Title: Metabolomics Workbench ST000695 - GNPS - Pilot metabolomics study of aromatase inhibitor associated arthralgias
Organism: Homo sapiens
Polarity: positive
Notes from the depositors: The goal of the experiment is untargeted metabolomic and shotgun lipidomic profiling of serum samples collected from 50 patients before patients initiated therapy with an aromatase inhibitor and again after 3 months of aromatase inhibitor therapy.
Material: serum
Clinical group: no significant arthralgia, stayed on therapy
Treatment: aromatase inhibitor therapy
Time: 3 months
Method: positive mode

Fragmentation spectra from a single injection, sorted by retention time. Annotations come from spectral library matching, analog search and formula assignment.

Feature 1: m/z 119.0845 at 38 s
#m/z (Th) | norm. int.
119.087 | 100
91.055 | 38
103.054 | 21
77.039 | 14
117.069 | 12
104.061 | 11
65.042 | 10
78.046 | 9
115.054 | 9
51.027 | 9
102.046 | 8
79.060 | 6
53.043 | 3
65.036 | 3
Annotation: Composition C9H11+; not identified further. Class: Benzene and substituted derivatives. Confidence 1.00.
Annotated peaks: 77.039 = C6H5+ (loss of C3H6); 78.046 = C6H6+•; 91.055 = C7H7+ (loss of C2H4); 103.054 = C8H7+ (loss of CH4); 119.087 = C9H11+ precursor

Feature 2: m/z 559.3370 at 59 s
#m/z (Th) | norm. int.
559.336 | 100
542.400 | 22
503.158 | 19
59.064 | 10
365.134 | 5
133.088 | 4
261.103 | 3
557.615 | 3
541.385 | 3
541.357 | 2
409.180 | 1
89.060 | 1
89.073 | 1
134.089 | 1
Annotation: Unknown.

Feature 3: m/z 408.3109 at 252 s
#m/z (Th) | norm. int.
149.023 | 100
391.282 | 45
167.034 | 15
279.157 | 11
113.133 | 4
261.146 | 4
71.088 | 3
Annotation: Likely formula C24H38O4 ([M+NH4]+, ion C24H42NO4+). Class: Benzene and substituted derivatives. Confidence 0.96.
Annotated peaks: 149.023 = C8H5O3+; 167.034 = C8H7O4+
Structure candidates for C24H38O4 [M+NH4]+, most likely first: Bis(2-ethylhexyl) terephthalate, CCCCC(CC)COC(=O)c1ccc(C(=O)OCC(CC)CCCC)cc1 0.43; bis(2-ethylhexyl) benzene-1,3-dicarboxylate, CCCCC(CC)COC(=O)c1cccc(C(=O)OCC(CC)CCCC)c1 0.05; not listed 0.52

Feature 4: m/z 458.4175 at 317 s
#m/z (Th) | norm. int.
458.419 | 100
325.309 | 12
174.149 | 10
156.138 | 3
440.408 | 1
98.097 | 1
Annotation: Likely formula C27H55NO4 ([M+H]+, ion C27H56NO4+). Class: Fatty Acyls. Confidence 0.94.
Annotated peaks: 98.097 = C6H12N+; 156.138 = C9H18NO+; 174.149 = C9H20NO2+; 325.309 = C21H41O2+ (loss of C6H15NO2); 440.408 = C27H54NO3+ (loss of H2O); 458.419 = C27H56NO4+ precursor
Structure candidates for C27H55NO4 [M+H]+, most likely first: CCCCCCCCCCCCCCCCCC(=O)OC(C)CN(CC(C)O)CC(C)O (in silico) 0.10; not listed 0.90

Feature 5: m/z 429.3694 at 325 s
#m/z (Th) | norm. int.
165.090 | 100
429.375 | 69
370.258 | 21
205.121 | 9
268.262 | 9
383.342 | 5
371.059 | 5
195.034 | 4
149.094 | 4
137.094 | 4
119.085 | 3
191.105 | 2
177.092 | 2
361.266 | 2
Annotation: Composition C29H49O2+; not identified further. Confidence 0.96.
Annotated peaks: 165.090 = C10H13O2+; 429.375 = C29H49O2+ precursor

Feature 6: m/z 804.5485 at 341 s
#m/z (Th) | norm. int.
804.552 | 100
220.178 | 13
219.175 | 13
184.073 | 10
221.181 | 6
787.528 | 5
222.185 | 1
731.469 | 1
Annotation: phosphatidylcholine; PC 38:7; C46H78NO8P; [M+H]+. Sum composition; the individual chains are not resolved.
Annotated peaks: 184.073 = C5H15NO4P+; 219.175 = C15H23O+; 787.528 = C46H76O8P+ (loss of NH3); 804.552 = C46H79NO8P+ precursor

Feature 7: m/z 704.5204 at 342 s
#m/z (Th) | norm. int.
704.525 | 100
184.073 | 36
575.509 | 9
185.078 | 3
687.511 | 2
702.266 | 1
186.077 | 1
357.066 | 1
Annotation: [M+H]+ of PC 30:1, C38H74NO8P (rule-based lipid annotation). Sum composition; the individual chains are not resolved.
Annotated peaks: 184.073 = C5H15NO4P+; 704.525 = C38H75NO8P+ precursor

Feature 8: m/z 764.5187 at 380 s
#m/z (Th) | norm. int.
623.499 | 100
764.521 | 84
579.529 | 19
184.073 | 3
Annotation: Composition C43H75NO8P+; not identified further. Class: Glycerophospholipids. Confidence 0.98.

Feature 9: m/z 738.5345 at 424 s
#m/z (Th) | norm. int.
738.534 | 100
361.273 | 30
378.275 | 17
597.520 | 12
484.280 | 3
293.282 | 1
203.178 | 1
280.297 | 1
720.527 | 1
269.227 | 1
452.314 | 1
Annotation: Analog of PE O-36:5; mass difference +14.0157, +CH2. That gives C42H76NO7P ([M+H]+). Probably one more CH2 (methylated form or homolog); the site is not known. The scaffold is a hypothesis.
Annotated peaks: 269.227 = C20H29+; 361.273 = C23H37O3+; 484.280 = C25H43NO6P+

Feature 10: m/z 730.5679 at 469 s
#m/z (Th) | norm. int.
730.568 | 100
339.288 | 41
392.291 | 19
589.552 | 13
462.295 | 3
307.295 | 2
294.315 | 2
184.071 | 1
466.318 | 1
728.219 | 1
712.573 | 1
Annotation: [M+H]+ of C41H80NO7P. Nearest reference: PE O-36:2; the fit is partial. (ether phosphatidylethanolamine).
Annotated peaks: 294.315 = C20H40N+; 339.288 = C21H39O3+; 392.291 = C20H43NO4P+; 589.552 = C39H73O3+ (loss of C2H8NO4P); 730.568 = C41H81NO7P+ precursor

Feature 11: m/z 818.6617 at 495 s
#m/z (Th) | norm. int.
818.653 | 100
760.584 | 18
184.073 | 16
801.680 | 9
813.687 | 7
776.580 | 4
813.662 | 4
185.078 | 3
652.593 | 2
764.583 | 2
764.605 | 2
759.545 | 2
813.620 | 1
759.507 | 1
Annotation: [M+H]+ of PC 38:0, C46H92NO8P (rule-based lipid annotation).
Annotated peaks: 184.073 = C5H15NO4P+; 760.584 = C42H83NO8P+ (loss of C4H10); 764.605 = C46H85O6P+•

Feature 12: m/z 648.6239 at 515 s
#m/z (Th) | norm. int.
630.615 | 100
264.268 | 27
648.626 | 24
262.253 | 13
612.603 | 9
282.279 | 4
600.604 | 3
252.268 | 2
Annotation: Composition C42H82NO3+; not identified further. Class: Sphingolipids. Confidence 1.00.
Annotated peaks: 262.253 = C18H32N+; 264.268 = C18H34N+; 630.615 = C42H80NO2+ (loss of H2O); 648.626 = C42H82NO3+ precursor

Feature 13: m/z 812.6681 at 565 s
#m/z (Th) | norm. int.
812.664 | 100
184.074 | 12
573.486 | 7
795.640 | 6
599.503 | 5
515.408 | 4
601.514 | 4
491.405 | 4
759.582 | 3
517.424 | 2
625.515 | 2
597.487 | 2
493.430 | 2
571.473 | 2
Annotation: Formula only (level 4): ion C51H90NO6+; adduct uncertain.
Annotated peaks: 184.074 = C9H12O4+•; 493.430 = C34H55NO+•; 515.408 = C33H55O4+; 517.424 = C33H57O4+; 571.473 = C37H63O4+; 573.486 = C37H65O4+; 597.487 = C39H65O4+; 599.503 = C39H67O4+

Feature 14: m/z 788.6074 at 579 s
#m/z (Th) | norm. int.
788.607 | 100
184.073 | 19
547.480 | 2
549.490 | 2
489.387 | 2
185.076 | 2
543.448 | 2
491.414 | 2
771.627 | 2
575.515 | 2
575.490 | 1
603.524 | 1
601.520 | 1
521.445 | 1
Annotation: phosphatidylcholine; PC 36:1; C44H86NO8P; [M+H]+. Sum composition; the individual chains are not resolved.
Annotated peaks: 184.073 = C5H15NO4P+; 549.490 = C35H65O4+; 575.515 = C34H72O4P+

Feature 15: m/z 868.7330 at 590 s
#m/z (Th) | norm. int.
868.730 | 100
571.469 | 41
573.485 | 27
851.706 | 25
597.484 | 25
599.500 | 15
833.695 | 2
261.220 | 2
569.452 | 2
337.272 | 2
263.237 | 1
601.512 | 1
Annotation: The ion is best explained as C55H98NO6+.
Annotated peaks: 261.220 = C18H29O+; 571.469 = C37H63O4+; 573.485 = C37H65O4+; 599.500 = C39H67O4+; 868.730 = C55H98NO6+ precursor

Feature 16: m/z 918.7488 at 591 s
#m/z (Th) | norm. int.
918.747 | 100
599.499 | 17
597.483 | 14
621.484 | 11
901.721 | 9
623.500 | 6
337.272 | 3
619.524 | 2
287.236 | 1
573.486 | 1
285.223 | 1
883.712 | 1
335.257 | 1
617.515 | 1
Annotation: Formula only (level 4): ion C59H100NO6+; adduct uncertain.
Annotated peaks: 285.223 = C20H29O+; 287.236 = C20H31O+; 335.257 = C21H35O3+; 337.272 = C21H37O3+; 573.486 = C37H65O4+; 621.484 = C41H65O4+; 918.747 = C59H100NO6+ precursor

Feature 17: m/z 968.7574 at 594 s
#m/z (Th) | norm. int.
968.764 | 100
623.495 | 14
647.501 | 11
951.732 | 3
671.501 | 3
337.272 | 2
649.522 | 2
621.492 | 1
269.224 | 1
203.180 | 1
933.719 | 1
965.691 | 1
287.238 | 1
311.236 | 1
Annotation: Composition C63H102NO6+; not identified further. Class: Glycerolipids. Confidence 1.00.
Annotated peaks: 203.180 = C15H23+; 287.238 = C20H31O+; 337.272 = C21H37O3+; 623.495 = C40H65NO4+•; 647.501 = C43H67O4+; 649.522 = C43H69O4+; 671.501 = C45H67O4+; 968.764 = C63H102NO6+ precursor

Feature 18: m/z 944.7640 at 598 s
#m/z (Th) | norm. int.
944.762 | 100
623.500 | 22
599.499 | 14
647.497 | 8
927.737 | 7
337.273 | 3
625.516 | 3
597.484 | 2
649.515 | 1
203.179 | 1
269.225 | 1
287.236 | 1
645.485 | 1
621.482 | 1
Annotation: Formula only (level 4): ion C61H102NO6+; adduct uncertain.
Annotated peaks: 203.179 = C15H23+; 269.225 = C20H29+; 287.236 = C20H31O+; 337.273 = C21H37O3+; 623.500 = C41H67O4+; 625.516 = C41H69O4+; 645.485 = C43H65O4+; 944.762 = C61H102NO6+ precursor

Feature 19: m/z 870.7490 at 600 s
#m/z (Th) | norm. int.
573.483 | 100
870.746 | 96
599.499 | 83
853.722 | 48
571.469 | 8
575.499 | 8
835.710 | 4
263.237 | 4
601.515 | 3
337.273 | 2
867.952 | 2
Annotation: The ion is best explained as C55H100NO6+.
Annotated peaks: 263.237 = C18H31O+; 870.746 = C55H100NO6+ precursor

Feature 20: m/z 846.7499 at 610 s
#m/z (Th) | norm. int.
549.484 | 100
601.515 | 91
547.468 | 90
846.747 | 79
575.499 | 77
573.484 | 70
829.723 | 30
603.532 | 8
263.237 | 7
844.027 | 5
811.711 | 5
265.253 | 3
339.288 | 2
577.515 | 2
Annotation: Formula only (level 4): ion C53H100NO6+; adduct uncertain.
Annotated peaks: 263.237 = C18H31O+; 603.532 = C39H71O4+; 846.747 = C53H100NO6+ precursor

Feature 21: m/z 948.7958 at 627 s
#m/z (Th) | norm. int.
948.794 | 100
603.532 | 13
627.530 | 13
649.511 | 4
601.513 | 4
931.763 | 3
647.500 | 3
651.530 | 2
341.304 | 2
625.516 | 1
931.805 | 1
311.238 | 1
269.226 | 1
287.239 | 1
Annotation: Level 4: C61H106NO6+.
Annotated peaks: 269.226 = C20H29+; 287.239 = C20H31O+; 311.238 = C22H31O+; 341.304 = C21H41O3+; 603.532 = C39H71O4+; 625.516 = C41H69O4+; 647.500 = C43H67O4+; 649.511 = C42H67NO4+•; 948.794 = C61H106NO6+ precursor

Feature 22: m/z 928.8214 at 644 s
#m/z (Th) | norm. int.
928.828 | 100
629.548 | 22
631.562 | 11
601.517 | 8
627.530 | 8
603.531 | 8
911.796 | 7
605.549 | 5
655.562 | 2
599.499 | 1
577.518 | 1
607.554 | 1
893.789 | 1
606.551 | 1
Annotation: Likely formula C59H106O6 ([M+NH4]+, ion C59H110NO6+). Class: Glycerolipids. Confidence 0.99.
Annotated peaks: 577.518 = C37H69O4+; 601.517 = C39H69O4+; 603.531 = C39H71O4+; 605.549 = C39H73O4+; 629.548 = C41H73O4+; 631.562 = C41H75O4+; 655.562 = C43H75O4+; 928.828 = C59H110NO6+ precursor

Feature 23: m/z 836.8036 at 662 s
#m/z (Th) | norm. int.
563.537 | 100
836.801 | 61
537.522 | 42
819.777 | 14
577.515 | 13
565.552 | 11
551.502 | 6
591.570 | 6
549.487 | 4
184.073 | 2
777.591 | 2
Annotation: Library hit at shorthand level: TG O-50:1 | C53H102O5 | [M+NH4]+. Class: ether triacylglycerol.
Annotated peaks: 537.522 = C35H69O3+; 551.502 = C35H67O4+; 563.537 = C37H71O3+; 836.801 = C53H106NO5+ precursor

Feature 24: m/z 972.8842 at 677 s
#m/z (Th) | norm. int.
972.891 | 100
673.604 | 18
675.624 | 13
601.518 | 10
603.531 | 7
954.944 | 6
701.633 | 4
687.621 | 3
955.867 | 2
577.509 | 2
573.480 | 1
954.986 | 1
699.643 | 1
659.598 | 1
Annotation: Composition C62H118NO6+; not identified further. Class: Glycerolipids. Confidence 1.00.
Annotated peaks: 601.518 = C39H69O4+; 659.598 = C43H79O4+; 673.604 = C43H79NO4+•; 687.621 = C44H81NO4+•; 701.633 = C45H83NO4+•; 955.867 = C62H115O6+ (loss of NH3); 972.891 = C62H118NO6+ precursor

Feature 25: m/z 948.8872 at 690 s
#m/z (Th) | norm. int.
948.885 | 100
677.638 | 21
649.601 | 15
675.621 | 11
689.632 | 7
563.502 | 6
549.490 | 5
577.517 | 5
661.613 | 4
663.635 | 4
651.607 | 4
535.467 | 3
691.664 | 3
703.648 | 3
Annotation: The ion is best explained as C60H118NO6+.
Annotated peaks: 549.490 = C35H65O4+; 563.502 = C36H67O4+; 577.517 = C37H69O4+; 661.613 = C43H81O4+; 675.621 = C43H81NO4+•; 689.632 = C44H83NO4+•; 691.664 = C45H87O4+; 703.648 = C45H85NO4+•
